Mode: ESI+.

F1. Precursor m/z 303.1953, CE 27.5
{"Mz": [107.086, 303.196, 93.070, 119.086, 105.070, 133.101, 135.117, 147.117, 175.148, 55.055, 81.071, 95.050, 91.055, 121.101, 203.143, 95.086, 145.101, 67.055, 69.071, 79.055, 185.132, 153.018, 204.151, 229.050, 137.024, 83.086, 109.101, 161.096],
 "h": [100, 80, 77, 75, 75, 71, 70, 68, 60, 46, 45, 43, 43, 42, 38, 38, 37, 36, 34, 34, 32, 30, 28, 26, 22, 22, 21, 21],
 "ion": ["C8H11+", "C19H27O3+ (precursor)", "C7H9+", "C9H11+", "C8H9+", "C10H13+", "C10H15+", "C11H15+", "C13H19+", "C4H7+", "C6H9+", "C6H7O+", "C7H7+", "C9H13+", "C14H19O+", "C7H11+", "C11H13+", "C5H7+", "C5H9+", "C6H7+", "C14H17+", "", "C14H20O+•", "", "C7H5O3+", "C6H11+", "C8H13+", "C11H13O+"]}
Annotation: Composition C19H27O3+; not identified further.

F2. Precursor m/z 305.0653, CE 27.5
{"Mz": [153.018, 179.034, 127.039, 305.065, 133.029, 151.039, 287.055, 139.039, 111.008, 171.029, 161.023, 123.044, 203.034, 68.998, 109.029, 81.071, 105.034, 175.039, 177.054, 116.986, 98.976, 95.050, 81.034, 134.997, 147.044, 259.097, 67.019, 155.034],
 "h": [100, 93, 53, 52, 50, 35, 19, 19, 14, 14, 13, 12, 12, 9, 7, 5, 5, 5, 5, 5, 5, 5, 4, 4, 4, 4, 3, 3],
 "ion": ["C7H5O4+", "C9H7O4+", "C6H7O3+", "C15H13O7+ (precursor)", "C8H5O2+", "C8H7O3+", "C15H11O6+ loss of H2O", "C7H7O3+", "C5H3O3+", "C7H7O5+", "C9H5O3+", "C7H7O2+", "C11H7O4+", "C3HO2+", "C6H5O2+", "", "C7H5O+", "C10H7O3+", "C10H9O3+", "", "", "C6H7O+", "", "", "", "", "C4H3O+", "C7H7O4+"]}
Annotation: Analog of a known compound (O=C1c2cc(O)cc(O)c2OCC1c1ccc(O)c(O)c1); mass difference +15.9949, +O. Likely C15H12O7, observed as [M+H]+. Likely change: an extra oxygen (hydroxylated or oxidized form). Treat the relationship as a lead only.

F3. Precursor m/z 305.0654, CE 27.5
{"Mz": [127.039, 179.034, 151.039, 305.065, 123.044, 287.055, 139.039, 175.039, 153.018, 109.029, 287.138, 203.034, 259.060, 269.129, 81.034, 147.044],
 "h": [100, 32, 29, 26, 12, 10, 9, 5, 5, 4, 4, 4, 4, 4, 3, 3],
 "ion": ["C6H7O3+", "C9H7O4+", "C8H7O3+", "C15H13O7+ (precursor)", "C7H7O2+", "C15H11O6+ loss of H2O", "C7H7O3+", "C10H7O3+", "C7H5O4+", "C6H5O2+", "", "C11H7O4+", "C14H11O5+ loss of CH2O2", "", "", ""]}
Annotation: Composition C15H13O7+; not identified further.

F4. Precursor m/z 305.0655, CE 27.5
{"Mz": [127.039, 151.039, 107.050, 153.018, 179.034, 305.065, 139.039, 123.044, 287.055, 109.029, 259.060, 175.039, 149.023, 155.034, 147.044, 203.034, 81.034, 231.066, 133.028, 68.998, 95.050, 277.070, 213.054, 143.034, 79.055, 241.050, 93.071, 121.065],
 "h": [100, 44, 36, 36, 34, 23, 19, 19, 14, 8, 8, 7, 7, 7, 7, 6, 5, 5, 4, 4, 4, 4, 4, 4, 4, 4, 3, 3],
 "ion": ["C6H7O3+", "C8H7O3+", "C7H7O+", "C7H5O4+", "C9H7O4+", "C15H13O7+ (precursor)", "C7H7O3+", "C7H7O2+", "C15H11O6+ loss of H2O", "C6H5O2+", "C14H11O5+ loss of CH2O2", "C10H7O3+", "C8H5O3+", "C7H7O4+", "C9H7O2+", "C11H7O4+", "C5H5O+", "C13H11O4+ loss of C2H2O3", "C8H5O2+", "", "", "", "", "", "", "", "", ""]}
Annotation: Composition C15H13O7+; not identified further.

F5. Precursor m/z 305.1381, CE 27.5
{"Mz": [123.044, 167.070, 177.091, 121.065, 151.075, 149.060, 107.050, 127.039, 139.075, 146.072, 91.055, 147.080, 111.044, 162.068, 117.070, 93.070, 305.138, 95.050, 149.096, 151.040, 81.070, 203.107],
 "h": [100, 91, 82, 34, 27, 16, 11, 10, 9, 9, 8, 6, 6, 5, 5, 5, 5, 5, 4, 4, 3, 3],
 "ion": ["C7H7O2+", "C9H11O3+", "C11H13O2+", "C8H9O+", "C9H11O2+", "C9H9O2+", "C7H7O+", "C6H7O3+", "C8H11O2+", "", "C7H7+", "C10H11O+", "C6H7O2+", "", "C9H9+", "C7H9+", "C17H21O5+ (precursor)", "C6H7O+", "C10H13O+", "", "", ""]}
Annotation: Composition C17H21O5+; not identified further.

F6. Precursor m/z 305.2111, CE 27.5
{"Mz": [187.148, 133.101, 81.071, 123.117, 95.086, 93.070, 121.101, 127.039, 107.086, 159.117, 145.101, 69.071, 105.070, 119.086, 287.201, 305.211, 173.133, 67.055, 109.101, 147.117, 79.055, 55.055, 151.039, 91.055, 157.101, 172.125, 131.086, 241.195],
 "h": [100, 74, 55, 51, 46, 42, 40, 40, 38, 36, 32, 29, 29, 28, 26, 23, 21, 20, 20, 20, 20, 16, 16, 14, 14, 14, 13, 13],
 "ion": ["C14H19+", "C10H13+", "C6H9+", "C9H15+", "C7H11+", "C7H9+", "C9H13+", "C6H7O3+", "C8H11+", "C12H15+", "C11H13+", "C5H9+", "C8H9+", "C9H11+", "C19H27O2+ loss of H2O", "C19H29O3+ (precursor)", "C13H17+", "C5H7+", "C8H13+", "C11H15+", "C6H7+", "C4H7+", "C8H7O3+", "C7H7+", "C12H13+", "C13H16+•", "C10H11+", "C18H25+ loss of CH2O2 + H2O"]}
Annotation: Composition C19H29O3+; not identified further.

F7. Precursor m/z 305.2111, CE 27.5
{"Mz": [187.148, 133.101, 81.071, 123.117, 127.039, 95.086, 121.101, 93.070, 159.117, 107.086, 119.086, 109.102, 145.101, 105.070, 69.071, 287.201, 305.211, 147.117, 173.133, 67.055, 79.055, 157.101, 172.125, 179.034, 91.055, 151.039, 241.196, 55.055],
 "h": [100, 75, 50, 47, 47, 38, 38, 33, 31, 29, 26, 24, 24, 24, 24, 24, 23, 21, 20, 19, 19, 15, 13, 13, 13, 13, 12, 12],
 "ion": ["C14H19+", "C10H13+", "C6H9+", "C9H15+", "C6H7O3+", "C7H11+", "C9H13+", "C7H9+", "C12H15+", "C8H11+", "C9H11+", "C8H13+", "C11H13+", "C8H9+", "C5H9+", "C19H27O2+ loss of H2O", "C19H29O3+ (precursor)", "C11H15+", "C13H17+", "C5H7+", "C6H7+", "C12H13+", "C13H16+•", "", "C7H7+", "C8H7O3+", "C18H25+ loss of CH2O2 + H2O", "C4H7+"]}
Annotation: Composition C19H29O3+; not identified further.

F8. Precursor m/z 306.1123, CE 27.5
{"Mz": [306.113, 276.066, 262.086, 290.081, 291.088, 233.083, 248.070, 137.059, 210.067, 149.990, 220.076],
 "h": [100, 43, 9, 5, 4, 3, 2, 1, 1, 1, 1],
 "ion": ["C19H16NO3+ (precursor)", "C17H10NO3+ loss of C2H6", "C17H12NO2+ loss of C2H4O", "C18H12NO3+ loss of CH4", "C18H13NO3+•", "", "", "", "", "", ""]}
Annotation: Composition C19H16NO3+; not identified further.

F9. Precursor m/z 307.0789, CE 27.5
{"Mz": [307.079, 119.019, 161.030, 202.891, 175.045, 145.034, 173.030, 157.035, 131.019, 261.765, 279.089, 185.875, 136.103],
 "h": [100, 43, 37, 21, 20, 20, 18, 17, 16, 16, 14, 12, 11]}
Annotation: Not annotated.

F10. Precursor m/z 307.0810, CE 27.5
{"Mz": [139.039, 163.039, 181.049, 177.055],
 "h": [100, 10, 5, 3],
 "ion": ["C7H7O3+", "C9H7O3+", "C9H9O4+ from *C1Oc2cc(O)cc(O)c2CC1O", "C10H9O3+"]}
Annotation: [M+H]+ of Epigallocatechin (C15H14O7); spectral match. Oc1cc(O)c2c(c1)OC(c1cc(O)c(O)c(O)c1)C(O)C2. Belongs to Phenylpropanoids and polyketides > Flavonoids.

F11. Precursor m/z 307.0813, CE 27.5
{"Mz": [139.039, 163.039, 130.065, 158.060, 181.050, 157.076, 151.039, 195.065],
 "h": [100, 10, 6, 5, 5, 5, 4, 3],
 "ion": ["C7H7O3+", "C9H7O3+", "", "", "C9H9O4+ from *C1Oc2cc(O)cc(O)c2CC1O", "", "C8H7O3+", "C10H11O4+"]}
Annotation: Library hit: Epigallocatechin; C15H14O7; [M+H]+; Oc1cc(O)c2c(c1)OC(c1cc(O)c(O)c(O)c1)C(O)C2. Class: Phenylpropanoids and polyketides / Flavonoids.

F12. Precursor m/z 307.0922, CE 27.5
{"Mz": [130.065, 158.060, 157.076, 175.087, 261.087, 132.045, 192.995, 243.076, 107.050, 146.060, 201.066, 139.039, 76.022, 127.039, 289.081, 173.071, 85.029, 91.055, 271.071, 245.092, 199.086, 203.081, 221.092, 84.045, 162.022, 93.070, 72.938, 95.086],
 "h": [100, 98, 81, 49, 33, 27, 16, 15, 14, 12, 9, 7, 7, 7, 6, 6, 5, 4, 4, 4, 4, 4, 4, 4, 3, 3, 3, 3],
 "ion": ["C9H8N+", "C10H8NO+", "C10H9N2+", "C10H11N2O+", "C13H13N2O4+ loss of CH2O2", "C8H6NO+", "", "C13H11N2O3+ loss of CH2O2 + H2O", "C7H7O+", "C9H8NO+", "C11H9N2O2+", "C7H7O3+", "", "C6H7O3+", "", "C10H9N2O+", "C4H5O2+", "C7H7+", "C14H11N2O4+ loss of 2 H2O", "C13H13N2O3+ loss of CH2O3", "C12H11N2O+", "", "", "", "", "", "", ""]}
Annotation: C14H15N2O6+; most likely C14H14N2O6 as [M+H]+. No structure assigned.

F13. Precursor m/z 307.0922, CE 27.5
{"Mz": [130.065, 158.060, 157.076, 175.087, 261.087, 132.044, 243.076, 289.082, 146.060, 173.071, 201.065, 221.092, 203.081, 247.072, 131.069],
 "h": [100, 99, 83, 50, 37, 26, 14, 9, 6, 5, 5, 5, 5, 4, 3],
 "ion": ["C9H8N+", "C10H8NO+", "C10H9N2+", "C10H11N2O+", "C13H13N2O4+ loss of CH2O2", "C8H6NO+", "C13H11N2O3+ loss of CH2O2 + H2O", "C14H13N2O5+ loss of H2O", "C9H8NO+", "C10H9N2O+", "C11H9N2O2+", "C11H13N2O3+ loss of C3H2O3", "C11H11N2O2+", "", ""]}
Annotation: C14H15N2O6+; most likely C14H14N2O6 as [M+H]+. No structure assigned.

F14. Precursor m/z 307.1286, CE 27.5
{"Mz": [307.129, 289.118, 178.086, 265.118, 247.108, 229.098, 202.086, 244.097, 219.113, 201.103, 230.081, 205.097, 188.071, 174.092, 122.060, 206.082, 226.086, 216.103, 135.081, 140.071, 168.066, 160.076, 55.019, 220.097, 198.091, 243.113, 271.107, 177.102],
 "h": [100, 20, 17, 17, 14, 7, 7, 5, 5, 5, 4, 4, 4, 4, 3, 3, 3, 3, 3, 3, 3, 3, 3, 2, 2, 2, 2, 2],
 "ion": ["C15H19N2O5+ (precursor)", "C15H17N2O4+ loss of H2O", "C10H12NO2+", "C13H17N2O4+ loss of C2H2O", "C13H15N2O3+ loss of C2H4O2", "C13H13N2O2+ loss of C2H6O3", "C12H12NO2+", "C14H14NO3+ loss of CH5NO2", "C12H15N2O2+ loss of C3H4O3", "C12H13N2O+", "C13H12NO3+ loss of C2H7NO2", "C11H13N2O2+", "C11H10NO2+", "C11H12NO+", "C7H8NO+", "C11H12NO3+", "C14H12NO2+ loss of CH7NO3", "C13H14NO2+ loss of C2H5NO3", "C9H11O+", "C7H10NO2+", "C8H10NO3+", "C10H10NO+", "C3H3O+", "C12H14NO3+ loss of C3H5NO2", "C13H12NO+", "C14H15N2O2+ loss of CH2O2 + H2O", "C15H15N2O3+ loss of 2 H2O", "C10H13N2O+"]}
Annotation: Composition C15H19N2O5+; not identified further.

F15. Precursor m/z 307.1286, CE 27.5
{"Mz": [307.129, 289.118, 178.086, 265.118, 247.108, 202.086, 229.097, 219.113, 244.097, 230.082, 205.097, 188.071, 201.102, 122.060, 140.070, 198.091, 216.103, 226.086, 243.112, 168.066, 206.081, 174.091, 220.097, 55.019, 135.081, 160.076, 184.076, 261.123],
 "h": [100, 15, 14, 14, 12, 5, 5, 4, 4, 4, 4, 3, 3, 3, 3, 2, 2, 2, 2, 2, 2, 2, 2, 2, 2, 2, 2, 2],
 "ion": ["C15H19N2O5+ (precursor)", "C15H17N2O4+ loss of H2O", "C10H12NO2+", "C13H17N2O4+ loss of C2H2O", "C13H15N2O3+ loss of C2H4O2", "C12H12NO2+", "C13H13N2O2+ loss of C2H6O3", "C12H15N2O2+ loss of C3H4O3", "C14H14NO3+ loss of CH5NO2", "C13H12NO3+ loss of C2H7NO2", "C11H13N2O2+", "C11H10NO2+", "C12H13N2O+", "C7H8NO+", "C7H10NO2+", "C13H12NO+", "C13H14NO2+ loss of C2H5NO3", "C14H12NO2+ loss of CH7NO3", "C14H15N2O2+ loss of CH2O2 + H2O", "C8H10NO3+", "C11H12NO3+", "C11H12NO+", "C12H14NO3+ loss of C3H5NO2", "C3H3O+", "C9H11O+", "C10H10NO+", "C12H10NO+", "C14H17N2O3+ loss of CH2O2"]}
Annotation: Composition C15H19N2O5+; not identified further.

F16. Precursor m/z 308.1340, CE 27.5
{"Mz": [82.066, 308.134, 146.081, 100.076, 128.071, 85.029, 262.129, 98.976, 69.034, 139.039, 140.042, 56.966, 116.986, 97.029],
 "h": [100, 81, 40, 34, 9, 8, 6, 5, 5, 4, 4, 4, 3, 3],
 "ion": ["C5H8N+", "C12H22NO8+ (precursor)", "C6H12NO3+", "C5H10NO+", "C6H10NO2+", "C4H5O2+", "C11H20NO6+ loss of CH2O2", "", "C4H5O+", "C7H7O3+", "", "", "", ""]}
Annotation: C12H22NO8+; most likely C12H21NO8 as [M+H]+. No structure assigned.

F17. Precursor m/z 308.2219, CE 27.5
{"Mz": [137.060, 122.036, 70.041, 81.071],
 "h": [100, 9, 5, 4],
 "ion": ["C8H9O2+", "", "", "C6H9+"]}
Annotation: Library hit: Dihydrocapsaicin; C18H29NO3; [M+H]+; COc1cc(CNC(=O)CCCCCCC(C)C)ccc1O. The spectrum does not separate it from n-vanillyldecanamide (CCCCCCCCCC(=O)NCc1ccc(O)c(OC)c1). Belongs to Benzenoids > Phenols.

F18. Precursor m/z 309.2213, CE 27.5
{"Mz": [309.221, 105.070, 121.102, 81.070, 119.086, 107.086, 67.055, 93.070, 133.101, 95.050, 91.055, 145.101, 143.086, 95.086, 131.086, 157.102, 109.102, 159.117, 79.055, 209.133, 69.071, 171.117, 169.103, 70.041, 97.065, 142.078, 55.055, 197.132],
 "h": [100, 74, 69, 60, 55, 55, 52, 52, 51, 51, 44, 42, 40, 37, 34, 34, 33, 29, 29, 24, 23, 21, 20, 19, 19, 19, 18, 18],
 "ion": ["C22H29O+ (precursor)", "C8H9+", "C9H13+", "C6H9+", "C9H11+", "C8H11+", "C5H7+", "C7H9+", "C10H13+", "C6H7O+", "C7H7+", "C11H13+", "C11H11+", "C7H11+", "C10H11+", "C12H13+", "C8H13+", "C12H15+", "C6H7+", "C16H17+", "C5H9+", "C13H15+", "", "", "C6H9O+", "C11H10+•", "C4H7+", "C15H17+"]}
Annotation: Composition C22H29O+; not identified further.
Chance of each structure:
19% CC(C=CC=C(C)C=CC1C(C)=CC(O)CC1(C)C)=CC=CC=O as [M+H-H2O]+
11% CC(C=CC=C(C)C=CC=CC1=C(C)C=CCC1(C)C)=CC=O as [M+H]+
4% 2,6,11,15-tetramethyloctadeca-2,4,6,8,10,12,14,16-octaenal, CC=CC(C)=CC=CC(C)=CC=CC=C(C)C=CC=C(C)C=O as [M+H]+
66% other

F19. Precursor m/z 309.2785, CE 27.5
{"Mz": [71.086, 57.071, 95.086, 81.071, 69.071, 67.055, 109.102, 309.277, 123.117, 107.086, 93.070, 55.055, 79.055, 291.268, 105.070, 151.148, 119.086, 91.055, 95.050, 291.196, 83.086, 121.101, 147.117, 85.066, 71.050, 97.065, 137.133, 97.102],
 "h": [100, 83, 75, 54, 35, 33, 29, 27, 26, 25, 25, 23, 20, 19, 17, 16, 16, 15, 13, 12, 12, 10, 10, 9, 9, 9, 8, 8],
 "ion": ["C5H11+", "C4H9+", "C7H11+", "C6H9+", "C5H9+", "C5H7+", "C8H13+", "C20H37O2+ (precursor)", "C9H15+", "C8H11+", "C7H9+", "C4H7+", "C6H7+", "C20H35O+ loss of H2O", "C8H9+", "C11H19+", "C9H11+", "C7H7+", "C6H7O+", "", "C6H11+", "C9H13+", "C11H15+", "C5H9O+", "C4H7O+", "C6H9O+", "C10H17+", "C7H13+"]}
Annotation: Composition C20H37O2+; not identified further. Class: Fatty Acyls.

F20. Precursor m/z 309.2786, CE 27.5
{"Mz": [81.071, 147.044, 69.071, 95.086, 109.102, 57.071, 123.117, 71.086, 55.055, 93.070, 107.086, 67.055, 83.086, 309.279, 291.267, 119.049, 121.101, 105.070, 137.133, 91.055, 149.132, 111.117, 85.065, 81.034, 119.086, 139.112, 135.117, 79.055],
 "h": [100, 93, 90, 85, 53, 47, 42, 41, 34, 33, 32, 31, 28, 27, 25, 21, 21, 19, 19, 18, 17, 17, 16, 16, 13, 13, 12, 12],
 "ion": ["C6H9+", "", "C5H9+", "C7H11+", "C8H13+", "C4H9+", "C9H15+", "C5H11+", "C4H7+", "C7H9+", "C8H11+", "C5H7+", "C6H11+", "C20H37O2+ (precursor)", "", "", "C9H13+", "C8H9+", "C10H17+", "C7H7+", "C11H17+", "C8H15+", "C5H9O+", "C5H5O+", "C9H11+", "C9H15O+", "C10H15+", "C6H7+"]}
Annotation: Composition C20H37O2+; not identified further.

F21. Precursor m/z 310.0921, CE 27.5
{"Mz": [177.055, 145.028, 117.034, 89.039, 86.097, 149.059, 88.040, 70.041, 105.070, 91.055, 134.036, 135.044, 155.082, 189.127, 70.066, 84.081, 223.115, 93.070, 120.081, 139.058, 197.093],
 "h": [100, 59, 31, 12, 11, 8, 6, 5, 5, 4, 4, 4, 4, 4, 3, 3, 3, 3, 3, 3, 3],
 "ion": ["C10H9O3+", "C9H5O2+", "C8H5O+", "C7H5+", "", "C9H9O2+", "C3H6NO2+", "", "C8H9+", "C7H7+", "", "", "", "", "", "", "", "", "", "", ""]}
Annotation: Composition C14H16NO7+; not identified further.

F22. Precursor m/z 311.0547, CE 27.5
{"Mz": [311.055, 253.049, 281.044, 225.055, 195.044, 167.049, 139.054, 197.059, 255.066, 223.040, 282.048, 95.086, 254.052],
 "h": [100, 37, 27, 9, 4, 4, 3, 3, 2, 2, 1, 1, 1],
 "ion": ["C17H11O6+ (precursor)", "C15H9O4+ loss of C2H2O2", "C16H9O5+ loss of CH2O", "C14H9O3+ loss of C3H2O3", "", "", "", "C13H9O2+", "C15H11O4+ loss of C2O2", "", "", "", ""]}
Annotation: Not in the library, but it fragments like Pseudobaptigenin (O=c1c(-c2ccc3c(c2)OCO3)coc2cc(O)ccc12) offset by +27.9949 = +CO. Formula C17H10O6, [M+H]+. The link is tentative.

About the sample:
Species named by the depositors: Indigofera bungeana
MS platform: Q Exactive
Title: Reference metabolome of Indigofera bungeana, several tissues, redundant spectra removed
